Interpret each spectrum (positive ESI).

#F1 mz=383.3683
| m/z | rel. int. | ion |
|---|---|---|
| 57.0704 | 41 | C4H9+ |
| 67.0546 | 27 | C5H7+ |
| 69.0703 | 40 | C5H9+ |
| 71.0859 | 28 | C5H11+ |
| 81.0701 | 70 | C6H9+ |
| 83.0857 | 45 | C6H11+ |
| 85.1013 | 21 | C6H13+ |
| 87.0442 | 26 |  |
| 93.0700 | 29 | C7H9+ |
| 95.0856 | 100 | C7H11+ |
| 97.1012 | 46 | C7H13+ |
| 107.0855 | 38 | C8H11+ |
| 109.1013 | 80 | C8H13+ |
| 111.1170 | 21 | C8H15+ |
| 119.0856 | 27 | C9H11+ |
| 121.1012 | 43 |  |
| 123.1168 | 37 | C9H15+ |
| 133.1013 | 27 |  |
| 135.1169 | 55 | C10H15+ |
| 137.1325 | 20 | C10H17+ |
| 147.1169 | 63 | C11H15+ |
| 149.1326 | 31 | C11H17+ |
| 161.1326 | 60 | C12H17+ |
| 175.1485 | 24 | C13H19+ |
| 189.1636 | 20 | C14H21+ |
| 347.2949 | 20 |  |
| 349.3105 | 39 |  |
| 383.3679 | 60 | C28H47+ (precursor) |
Annotation: Composition C28H47+; not identified further. Estimated probability 1.00. Eluted at 5.7 min.
Structure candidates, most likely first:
- Campesterol, CC(C)C(C)CCC(C)C1CCC2C3CC=C4CC(O)CCC4(C)C3CCC12C as [M+H-H2O]+, p=26%
- 6alpha-hydroxycampestanol, CC(C)C(C)CCC(C)C1CCC2C3CC(O)C4CC(O)CCC4(C)C3CCC12C as [M+H-2H2O]+, p=4%
- not listed, p=70%

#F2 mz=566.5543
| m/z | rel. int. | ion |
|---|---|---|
| 55.0549 | 9 | C4H7+ |
| 57.0703 | 11 | C4H9+ |
| 60.0449 | 31 | C2H6NO+ |
| 67.0547 | 16 | C5H7+ |
| 69.0704 | 15 | C5H9+ |
| 70.0654 | 9 | C4H8N+ |
| 71.0497 | 11 | C4H7O+ |
| 81.0702 | 28 | C6H9+ |
| 83.0857 | 16 | C6H11+ |
| 93.0699 | 9 | C7H9+ |
| 95.0857 | 33 | C7H11+ |
| 97.1014 | 18 | C7H13+ |
| 99.0443 | 54 | C5H7O2+ |
| 109.1013 | 23 | C8H13+ |
| 254.2843 | 9 | C17H36N+ |
| 264.2688 | 10 | C18H34N+ |
| 265.2744 | 12 |  |
| 266.2845 | 40 | C18H36N+ |
| 282.2791 | 39 | C18H36NO+ |
| 283.2828 | 9 |  |
| 284.2946 | 69 | C18H38NO+ |
| 302.3058 | 11 | C18H40NO2+ |
| 310.3086 | 21 |  |
| 311.3137 | 8 |  |
| 530.5306 | 9 | C36H68NO+ |
| 548.5406 | 100 | C36H70NO2+ |
| 549.5475 | 10 |  |
| 566.5548 | 8 | C36H72NO3+ (precursor) |
Annotation: C36H72NO3+; most likely C36H71NO3 as [M+H]+. No structure assigned. Estimated probability 0.97. Eluted at 6.3 min.

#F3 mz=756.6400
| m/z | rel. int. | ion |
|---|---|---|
| 57.0703 | 7 | C4H9+ |
| 59.0497 | 6 | C3H7O+ |
| 67.0547 | 4 | C5H7+ |
| 69.0702 | 4 | C5H9+ |
| 71.0859 | 4 | C5H11+ |
| 79.0544 | 4 | C6H7+ |
| 81.0702 | 10 | C6H9+ |
| 82.0655 | 2 |  |
| 83.0859 | 4 |  |
| 93.0701 | 4 |  |
| 95.0856 | 9 | C7H11+ |
| 97.1014 | 4 |  |
| 107.0855 | 5 | C8H11+ |
| 109.1013 | 5 | C8H13+ |
| 111.0805 | 4 | C7H11O+ |
| 119.0858 | 4 | C9H11+ |
| 121.1017 | 7 |  |
| 135.1172 | 4 |  |
| 184.0737 | 4 |  |
| 236.2376 | 18 | C16H30N+ |
| 252.2693 | 9 | C17H34N+ |
| 264.2687 | 100 | C18H34N+ |
| 265.2732 | 7 |  |
| 282.2793 | 9 | C18H36NO+ |
| 292.3005 | 5 | C20H38N+ |
| 417.2243 | 4 |  |
| 558.5616 | 2 |  |
| 576.5712 | 5 | C38H74NO2+ |
Annotation: C44H86NO8+; most likely C44H85NO8 as [M+H]+. No structure assigned. Likely class: Sphingolipids. Estimated probability 0.93. Eluted at 6.4 min.

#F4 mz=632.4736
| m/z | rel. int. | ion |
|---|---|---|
| 55.0549 | 36 | C4H7+ |
| 57.0704 | 59 | C4H9+ |
| 67.0546 | 30 | C5H7+ |
| 69.0702 | 71 | C5H9+ |
| 71.0859 | 44 | C5H11+ |
| 81.0700 | 52 | C6H9+ |
| 83.0858 | 91 | C6H11+ |
| 85.1014 | 35 | C6H13+ |
| 95.0857 | 81 | C7H11+ |
| 97.1012 | 75 | C7H13+ |
| 107.0855 | 34 | C8H11+ |
| 109.1013 | 59 | C8H13+ |
| 111.0806 | 49 | C7H11O+ |
| 115.0753 | 38 | C6H11O2+ |
| 121.1013 | 31 |  |
| 125.0963 | 80 |  |
| 133.1013 | 28 |  |
| 143.0704 | 78 | C7H11O3+ |
| 175.0973 | 38 | C8H15O4+ |
| 189.1128 | 47 | C9H17O4+ |
| 227.1284 | 61 | C12H19O4+ |
| 245.1391 | 50 | C12H21O5+ |
| 313.2729 | 100 | C19H37O3+ |
| 319.1875 | 39 |  |
| 341.1956 | 78 | C18H29O6+ |
| 359.2071 | 41 | C18H31O7+ |
| 483.3647 | 31 |  |
| 597.4357 | 31 | C34H61O8+ |
Annotation: Composition C34H66NO9+; not identified further. Estimated probability 0.99. Eluted at 5.9 min.

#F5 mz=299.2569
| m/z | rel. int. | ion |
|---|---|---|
| 55.0548 | 29 |  |
| 57.0705 | 28 | C4H9+ |
| 67.0547 | 26 | C5H7+ |
| 69.0703 | 67 | C5H9+ |
| 71.0859 | 19 | C5H11+ |
| 81.0701 | 52 | C6H9+ |
| 83.0857 | 75 | C6H11+ |
| 93.0700 | 19 | C7H9+ |
| 95.0856 | 63 | C7H11+ |
| 97.1013 | 100 | C7H13+ |
| 99.0804 | 15 | C6H11O+ |
| 105.0701 | 27 | C8H9+ |
| 107.0856 | 35 | C8H11+ |
| 109.1013 | 43 | C8H13+ |
| 111.0806 | 15 | C7H11O+ |
| 111.1169 | 30 | C8H15+ |
| 119.0856 | 19 | C9H11+ |
| 121.1012 | 27 |  |
| 123.1169 | 21 | C9H15+ |
| 125.0962 | 63 |  |
| 131.0857 | 15 |  |
| 133.1012 | 27 |  |
| 147.1170 | 21 | C11H15+ |
| 161.1329 | 21 | C12H17+ |
| 175.1484 | 16 |  |
| 189.1122 | 42 |  |
| 245.2262 | 20 | C18H29+ |
| 263.2367 | 21 | C18H31O+ |
Annotation: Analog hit: FA 18:2 | [M+H]+ | delta +18.0106 | +H2O. That gives C18H35O3+. Likely change: water added: a hydrated form, or a less dehydrated ion of the same compound. The link is tentative. Eluted at 4.7 min.

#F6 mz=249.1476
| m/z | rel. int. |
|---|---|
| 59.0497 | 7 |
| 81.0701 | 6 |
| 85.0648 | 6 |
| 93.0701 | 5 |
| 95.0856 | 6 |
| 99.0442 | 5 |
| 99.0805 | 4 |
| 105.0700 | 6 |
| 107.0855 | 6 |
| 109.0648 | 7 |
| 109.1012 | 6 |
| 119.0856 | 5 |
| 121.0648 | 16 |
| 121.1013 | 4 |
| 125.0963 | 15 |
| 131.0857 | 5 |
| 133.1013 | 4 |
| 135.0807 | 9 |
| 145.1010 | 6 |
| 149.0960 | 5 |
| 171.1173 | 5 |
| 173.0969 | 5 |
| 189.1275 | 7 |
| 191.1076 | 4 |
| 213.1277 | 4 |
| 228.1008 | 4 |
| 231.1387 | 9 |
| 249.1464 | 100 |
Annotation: No annotation. Eluted at 4.1 min.

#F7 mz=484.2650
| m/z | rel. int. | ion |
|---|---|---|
| 57.0340 | 7 | C3H5O+ |
| 57.0704 | 10 | C4H9+ |
| 67.0547 | 4 |  |
| 69.0451 | 4 |  |
| 69.0703 | 8 | C5H9+ |
| 71.0496 | 3 |  |
| 71.0859 | 12 | C5H11+ |
| 81.0701 | 11 | C6H9+ |
| 83.0858 | 7 | C6H11+ |
| 85.1014 | 6 | C6H13+ |
| 88.0393 | 4 |  |
| 93.0700 | 3 |  |
| 95.0856 | 12 | C7H11+ |
| 97.1013 | 5 | C7H13+ |
| 99.0442 | 6 | C5H7O2+ |
| 107.0856 | 4 | C8H11+ |
| 109.1013 | 9 | C8H13+ |
| 111.0806 | 2 |  |
| 111.1171 | 3 |  |
| 119.0858 | 3 |  |
| 121.1014 | 3 |  |
| 123.1168 | 5 | C9H15+ |
| 125.0961 | 4 |  |
| 137.1327 | 3 |  |
| 243.2321 | 3 |  |
| 299.2577 | 100 | C18H35O3+ |
| 300.2611 | 5 |  |
| 312.2524 | 2 |  |
Annotation: Composition C21H43NO9P+; not identified further. Likely class: Glycerophospholipids. Estimated probability 1.00. Eluted at 4.8 min.

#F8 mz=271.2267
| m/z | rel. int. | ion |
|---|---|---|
| 55.0548 | 17 | C4H7+ |
| 57.0704 | 100 | C4H9+ |
| 67.0546 | 30 | C5H7+ |
| 69.0703 | 64 | C5H9+ |
| 71.0859 | 27 | C5H11+ |
| 81.0701 | 67 | C6H9+ |
| 83.0857 | 56 | C6H11+ |
| 85.1013 | 52 | C6H13+ |
| 93.0700 | 19 | C7H9+ |
| 95.0856 | 87 | C7H11+ |
| 97.1013 | 62 | C7H13+ |
| 99.0805 | 22 | C6H11O+ |
| 107.0856 | 23 | C8H11+ |
| 109.1013 | 73 | C8H13+ |
| 111.1168 | 30 | C8H15+ |
| 113.0961 | 58 | C7H13O+ |
| 121.1012 | 31 |  |
| 123.1169 | 31 | C9H15+ |
| 127.1118 | 54 | C8H15O+ |
| 133.1013 | 28 |  |
| 135.1168 | 23 | C10H15+ |
| 137.1324 | 20 | C10H17+ |
| 147.1169 | 20 |  |
| 161.1327 | 18 |  |
| 217.1954 | 48 |  |
| 225.2215 | 20 |  |
| 235.2059 | 31 | C16H27O+ |
| 271.2270 | 45 | C16H31O3+ (precursor) |
Annotation: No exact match. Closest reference: FA 16:1 ([M+H]+ 255.2319), shifted by +15.9949 (+O). Likely C16H30O3, observed as [M+H]+. Most simply an extra oxygen (hydroxylated or oxidized form), position undetermined. The scaffold is a hypothesis. Eluted at 5.3 min.

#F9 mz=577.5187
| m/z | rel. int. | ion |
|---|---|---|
| 55.0548 | 19 | C4H7+ |
| 57.0704 | 60 | C4H9+ |
| 59.0496 | 21 | C3H7O+ |
| 67.0546 | 27 | C5H7+ |
| 69.0702 | 38 | C5H9+ |
| 71.0859 | 43 | C5H11+ |
| 79.0546 | 11 | C6H7+ |
| 81.0701 | 62 | C6H9+ |
| 83.0858 | 48 | C6H11+ |
| 85.1014 | 31 | C6H13+ |
| 87.0442 | 44 | C4H7O2+ |
| 93.0698 | 17 | C7H9+ |
| 95.0856 | 74 | C7H11+ |
| 97.1012 | 40 | C7H13+ |
| 107.0855 | 16 | C8H11+ |
| 109.1014 | 46 | C8H13+ |
| 111.0806 | 6 | C7H11O+ |
| 111.1169 | 12 | C8H15+ |
| 121.1015 | 27 |  |
| 123.1169 | 18 | C9H15+ |
| 135.1168 | 18 | C10H15+ |
| 149.0961 | 5 | C10H13O+ |
| 149.1328 | 11 | C11H17+ |
| 239.2368 | 13 | C16H31O+ |
| 265.2519 | 5 | C18H33O+ |
| 321.1665 | 6 |  |
| 447.3472 | 12 |  |
| 577.5224 | 100 | C37H69O4+ (precursor) |
Annotation: Composition C37H69O4+; not identified further. Likely class: Glycerolipids. Estimated probability 1.00. Eluted at 6.1 min.

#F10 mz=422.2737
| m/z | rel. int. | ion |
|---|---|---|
| 55.0548 | 9 | C4H7+ |
| 67.0546 | 9 | C5H7+ |
| 79.0544 | 7 | C6H7+ |
| 81.0701 | 10 | C6H9+ |
| 83.0857 | 14 | C6H11+ |
| 93.0699 | 9 | C7H9+ |
| 95.0856 | 11 | C7H11+ |
| 97.1013 | 44 | C7H13+ |
| 99.0442 | 6 | C5H7O2+ |
| 105.0700 | 7 | C8H9+ |
| 107.0857 | 17 | C8H11+ |
| 109.1014 | 8 | C8H13+ |
| 121.0648 | 6 | C8H9O+ |
| 123.0418 | 6 |  |
| 125.0962 | 82 |  |
| 135.0805 | 10 | C9H11O+ |
| 139.1118 | 13 | C9H15O+ |
| 143.1069 | 12 | C8H15O2+ |
| 153.0912 | 14 | C9H13O2+ |
| 171.1020 | 17 | C9H15O3+ |
| 189.1122 | 100 | C9H17O4+ |
| 227.1277 | 20 | C12H19O4+ |
| 245.1376 | 8 | C12H21O5+ |
| 285.0209 | 10 |  |
| 369.2280 | 28 | C20H33O6+ |
| 387.2384 | 60 | C20H35O7+ |
| 388.2419 | 6 |  |
| 403.2867 | 7 |  |
Annotation: C20H40NO8+; most likely C20H36O8 as [M+NH4]+. No structure assigned. Estimated probability 0.99. Eluted at 4.1 min.

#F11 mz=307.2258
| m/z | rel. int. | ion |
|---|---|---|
| 71.0859 | 24 | C5H11+ |
| 81.0701 | 30 | C6H9+ |
| 83.0857 | 45 | C6H11+ |
| 93.0700 | 84 | C7H9+ |
| 95.0855 | 40 | C7H11+ |
| 99.0804 | 24 | C6H11O+ |
| 105.0699 | 36 | C8H9+ |
| 107.0856 | 64 | C8H11+ |
| 109.1012 | 61 | C8H13+ |
| 119.0856 | 42 | C9H11+ |
| 121.1012 | 31 |  |
| 123.0805 | 33 |  |
| 127.1118 | 100 | C8H15O+ |
| 133.1012 | 27 |  |
| 134.0965 | 44 |  |
| 135.0804 | 88 | C9H11O+ |
| 145.1011 | 28 | C11H13+ |
| 147.1169 | 89 | C11H15+ |
| 149.0963 | 23 | C10H13O+ |
| 153.0911 | 77 | C9H13O2+ |
| 161.1325 | 27 | C12H17+ |
| 171.1171 | 26 |  |
| 189.1274 | 48 | C13H17O+ |
| 191.1066 | 35 | C12H15O2+ |
| 207.1378 | 39 | C13H19O2+ |
| 209.1535 | 25 | C13H21O2+ |
| 289.1794 | 40 |  |
| 289.2156 | 63 | C19H29O2+ |
Annotation: Composition C19H31O3+; not identified further. Estimated probability 1.00. Eluted at 4.6 min.

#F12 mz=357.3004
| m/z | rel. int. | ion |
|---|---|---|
| 55.0548 | 22 | C4H7+ |
| 57.0704 | 36 | C4H9+ |
| 67.0547 | 46 | C5H7+ |
| 69.0703 | 56 | C5H9+ |
| 71.0859 | 34 | C5H11+ |
| 79.0545 | 17 | C6H7+ |
| 81.0701 | 85 | C6H9+ |
| 83.0857 | 53 | C6H11+ |
| 93.0700 | 33 | C7H9+ |
| 95.0856 | 100 | C7H11+ |
| 97.0650 | 19 | C6H9O+ |
| 97.1013 | 44 | C7H13+ |
| 107.0857 | 39 | C8H11+ |
| 109.1013 | 62 | C8H13+ |
| 111.1170 | 18 | C8H15+ |
| 121.1013 | 81 |  |
| 123.1169 | 32 | C9H15+ |
| 125.0962 | 16 |  |
| 135.1169 | 65 | C10H15+ |
| 149.1327 | 34 | C11H17+ |
| 163.1484 | 17 | C12H19+ |
| 187.1118 | 37 |  |
| 237.2215 | 28 | C16H29O+ |
| 247.2422 | 52 | C18H31+ |
| 265.2524 | 50 | C18H33O+ |
| 315.1953 | 37 |  |
| 316.1991 | 18 |  |
| 339.2899 | 46 | C21H39O3+ |
Annotation: [M+H]+ of MG 18:1, C21H40O4. Estimated probability 0.95. Eluted at 5.1 min.

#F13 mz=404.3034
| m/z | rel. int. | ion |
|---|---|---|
| 67.0546 | 54 | C5H7+ |
| 71.0859 | 22 | C5H11+ |
| 79.0545 | 18 | C6H7+ |
| 81.0701 | 56 | C6H9+ |
| 83.0858 | 19 | C6H11+ |
| 93.0700 | 47 | C7H9+ |
| 95.0856 | 36 | C7H11+ |
| 99.0806 | 28 | C6H11O+ |
| 105.0700 | 20 | C8H9+ |
| 107.0856 | 32 | C8H11+ |
| 109.1013 | 68 | C8H13+ |
| 119.0857 | 21 | C9H11+ |
| 121.1012 | 27 |  |
| 125.0962 | 22 |  |
| 133.1012 | 23 |  |
| 135.1167 | 20 | C10H15+ |
| 149.1327 | 33 | C11H17+ |
| 151.1120 | 19 | C10H15O+ |
| 155.1066 | 16 | C9H15O2+ |
| 159.1169 | 27 | C12H15+ |
| 161.1327 | 17 | C12H17+ |
| 173.1177 | 39 | C9H17O3+ |
| 177.1275 | 21 | C12H17O+ |
| 227.1279 | 21 |  |
| 229.1437 | 100 | C12H21O4+ |
| 269.1747 | 78 |  |
| 277.2162 | 30 | C18H29O2+ |
| 351.2531 | 36 | C21H35O4+ |
Annotation: C21H42NO6+; most likely C21H38O6 as [M+NH4]+. No structure assigned. Estimated probability 0.97. Eluted at 4.6 min.

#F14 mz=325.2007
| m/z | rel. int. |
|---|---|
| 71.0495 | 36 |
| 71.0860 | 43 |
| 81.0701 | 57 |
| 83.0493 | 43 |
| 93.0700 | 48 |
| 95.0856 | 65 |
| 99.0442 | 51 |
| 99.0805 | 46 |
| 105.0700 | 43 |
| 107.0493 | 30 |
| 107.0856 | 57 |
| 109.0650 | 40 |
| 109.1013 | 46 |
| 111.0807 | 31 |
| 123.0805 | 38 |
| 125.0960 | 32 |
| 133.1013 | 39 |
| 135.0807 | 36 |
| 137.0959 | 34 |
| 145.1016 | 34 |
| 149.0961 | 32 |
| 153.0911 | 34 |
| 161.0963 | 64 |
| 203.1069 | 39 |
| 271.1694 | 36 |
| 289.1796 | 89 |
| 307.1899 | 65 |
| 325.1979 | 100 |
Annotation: No annotation. Eluted at 4.2 min.

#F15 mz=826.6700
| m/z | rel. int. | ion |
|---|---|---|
| 55.0548 | 6 | C4H7+ |
| 57.0705 | 9 | C4H9+ |
| 60.0449 | 100 | C2H6NO+ |
| 67.0546 | 9 | C5H7+ |
| 69.0701 | 7 | C5H9+ |
| 71.0859 | 8 | C5H11+ |
| 81.0700 | 22 | C6H9+ |
| 83.0856 | 17 | C6H11+ |
| 93.0699 | 10 | C7H9+ |
| 95.0490 | 6 | C6H7O+ |
| 95.0856 | 26 | C7H11+ |
| 97.1014 | 10 | C7H13+ |
| 107.0855 | 7 | C8H11+ |
| 109.0648 | 7 | C7H9O+ |
| 109.1011 | 17 | C8H13+ |
| 111.0803 | 10 | C7H11O+ |
| 123.0806 | 7 |  |
| 125.0960 | 9 |  |
| 133.1010 | 6 |  |
| 151.1116 | 7 | C10H15O+ |
| 167.1069 | 7 | C10H15O2+ |
| 184.0733 | 67 | C5H15NO4P+ |
| 262.2518 | 15 | C18H32N+ |
| 263.2362 | 17 | C18H31O+ |
| 280.2633 | 56 | C18H34NO+ |
| 378.3746 | 27 | C25H48NO+ |
| 408.3840 | 25 | C26H50NO2+ |
| 426.3926 | 41 | C26H52NO3+ |
Annotation: [M+H]+ of PC O-40:3, C48H92NO7P (rule-based lipid annotation). Eluted at 6.8 min.

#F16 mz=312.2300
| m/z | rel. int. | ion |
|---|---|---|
| 56.0500 | 5 | C3H6N+ |
| 67.0546 | 6 | C5H7+ |
| 69.0702 | 6 | C5H9+ |
| 71.0859 | 9 | C5H11+ |
| 81.0701 | 7 | C6H9+ |
| 93.0700 | 11 | C7H9+ |
| 95.0856 | 8 | C7H11+ |
| 99.0805 | 9 | C6H11O+ |
| 105.0700 | 6 | C8H9+ |
| 107.0492 | 11 | C7H7O+ |
| 107.0856 | 47 | C8H11+ |
| 109.1012 | 7 | C8H13+ |
| 119.0856 | 7 | C9H11+ |
| 121.0649 | 24 | C8H9O+ |
| 121.1013 | 6 |  |
| 124.1122 | 11 | C8H14N+ |
| 127.1117 | 6 | C8H15O+ |
| 133.1012 | 7 |  |
| 135.1168 | 6 | C10H15+ |
| 136.0759 | 16 | C8H10NO+ |
| 136.1121 | 54 | C9H14N+ |
| 141.0911 | 5 |  |
| 149.0963 | 5 | C10H13O+ |
| 179.1068 | 6 |  |
| 243.1618 | 19 | C16H21NO+• |
| 275.2003 | 10 |  |
| 293.2106 | 7 |  |
| 312.2317 | 100 | C21H30NO+ (precursor) |
Annotation: Composition C21H30NO+; not identified further. Estimated probability 0.99. Eluted at 4.2 min.

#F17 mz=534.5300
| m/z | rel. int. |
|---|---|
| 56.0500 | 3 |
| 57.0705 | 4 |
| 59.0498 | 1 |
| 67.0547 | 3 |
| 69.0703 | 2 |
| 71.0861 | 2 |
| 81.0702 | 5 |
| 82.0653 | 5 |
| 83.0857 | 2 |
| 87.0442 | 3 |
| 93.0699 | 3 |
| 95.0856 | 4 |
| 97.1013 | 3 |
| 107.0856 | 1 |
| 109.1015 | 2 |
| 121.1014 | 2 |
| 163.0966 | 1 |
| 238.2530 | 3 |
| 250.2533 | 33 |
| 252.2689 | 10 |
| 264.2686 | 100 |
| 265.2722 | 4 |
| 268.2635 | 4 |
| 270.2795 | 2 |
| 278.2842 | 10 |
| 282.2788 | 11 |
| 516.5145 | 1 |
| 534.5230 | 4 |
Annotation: Unassigned. Eluted at 6.3 min.

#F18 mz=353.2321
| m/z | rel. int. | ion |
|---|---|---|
| 67.0546 | 10 | C5H7+ |
| 81.0701 | 23 | C6H9+ |
| 93.0700 | 26 | C7H9+ |
| 95.0856 | 21 | C7H11+ |
| 99.0442 | 9 |  |
| 105.0701 | 10 | C8H9+ |
| 107.0856 | 20 | C8H11+ |
| 109.1013 | 13 | C8H13+ |
| 111.0805 | 14 | C7H11O+ |
| 119.0857 | 8 | C9H11+ |
| 121.1013 | 16 |  |
| 125.0961 | 14 |  |
| 127.1118 | 7 |  |
| 131.0853 | 9 | C10H11+ |
| 133.1012 | 12 |  |
| 135.1169 | 13 | C10H15+ |
| 145.1012 | 10 | C11H13+ |
| 149.1326 | 10 | C11H17+ |
| 153.0914 | 8 |  |
| 167.1068 | 10 |  |
| 173.1328 | 11 | C13H17+ |
| 195.1015 | 8 |  |
| 209.1537 | 8 |  |
| 243.2109 | 9 | C18H27+ |
| 261.2215 | 14 | C18H29O+ |
| 317.2109 | 11 | C20H29O3+ |
| 335.2213 | 9 | C20H31O4+ |
| 353.2302 | 100 | C20H33O5+ (precursor) |
Annotation: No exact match. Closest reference: Protolichesterinic acid, C=C1C(=O)OC(CCCCCCCCCCCCC)C1C(=O)O ([M+H]+ 325.2373), shifted by +27.9949 (+CO). So [M+H]+ of C20H32O5. The formula is firmer than the structure. Eluted at 4.2 min.

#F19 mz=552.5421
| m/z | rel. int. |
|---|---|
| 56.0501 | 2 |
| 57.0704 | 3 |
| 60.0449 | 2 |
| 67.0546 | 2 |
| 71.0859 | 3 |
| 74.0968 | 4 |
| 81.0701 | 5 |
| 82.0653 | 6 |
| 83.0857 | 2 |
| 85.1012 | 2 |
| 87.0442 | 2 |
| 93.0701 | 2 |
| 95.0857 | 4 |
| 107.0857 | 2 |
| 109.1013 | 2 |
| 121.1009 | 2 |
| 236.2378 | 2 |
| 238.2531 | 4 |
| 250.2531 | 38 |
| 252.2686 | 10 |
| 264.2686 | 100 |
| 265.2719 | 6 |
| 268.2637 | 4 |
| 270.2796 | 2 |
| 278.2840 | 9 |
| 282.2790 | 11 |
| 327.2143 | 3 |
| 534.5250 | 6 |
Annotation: No confident match or formula. Eluted at 6.3 min.

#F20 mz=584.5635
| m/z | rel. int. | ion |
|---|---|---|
| 57.0705 | 16 | C4H9+ |
| 60.0449 | 100 | C2H6NO+ |
| 67.0546 | 7 | C5H7+ |
| 69.0703 | 6 | C5H9+ |
| 71.0859 | 13 | C5H11+ |
| 81.0701 | 12 | C6H9+ |
| 83.0858 | 9 | C6H11+ |
| 85.1014 | 7 | C6H13+ |
| 87.0442 | 7 | C4H7O2+ |
| 93.0699 | 6 | C7H9+ |
| 95.0856 | 16 | C7H11+ |
| 97.1015 | 10 | C7H13+ |
| 107.0855 | 6 | C8H11+ |
| 109.1012 | 10 | C8H13+ |
| 111.0808 | 8 | C7H11O+ |
| 121.1016 | 6 |  |
| 252.2685 | 8 | C17H34N+ |
| 264.2687 | 57 | C18H34N+ |
| 265.2512 | 7 |  |
| 265.2760 | 16 |  |
| 282.2791 | 58 | C18H36NO+ |
| 284.2951 | 20 | C18H38NO+ |
| 300.2896 | 38 | C18H38NO2+ |
| 318.3003 | 16 | C18H40NO3+ |
| 548.5416 | 11 | C36H70NO2+ |
| 566.5518 | 64 | C36H72NO3+ |
| 567.5559 | 12 |  |
| 584.5610 | 7 | C36H74NO4+ (precursor) |
Annotation: C36H74NO4+; most likely C36H73NO4 as [M+H]+. No structure assigned. Estimated probability 0.99. Eluted at 6.3 min.

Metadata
Sample origin: Homo sapiens
Instrument: Q Exactive
Extract: ethanol-water (9:1)
Clinical group: healthy
Method: C18 positive ESI, Q Exactive
Material: vagina
Title: Amerindians UrbanizationGradient
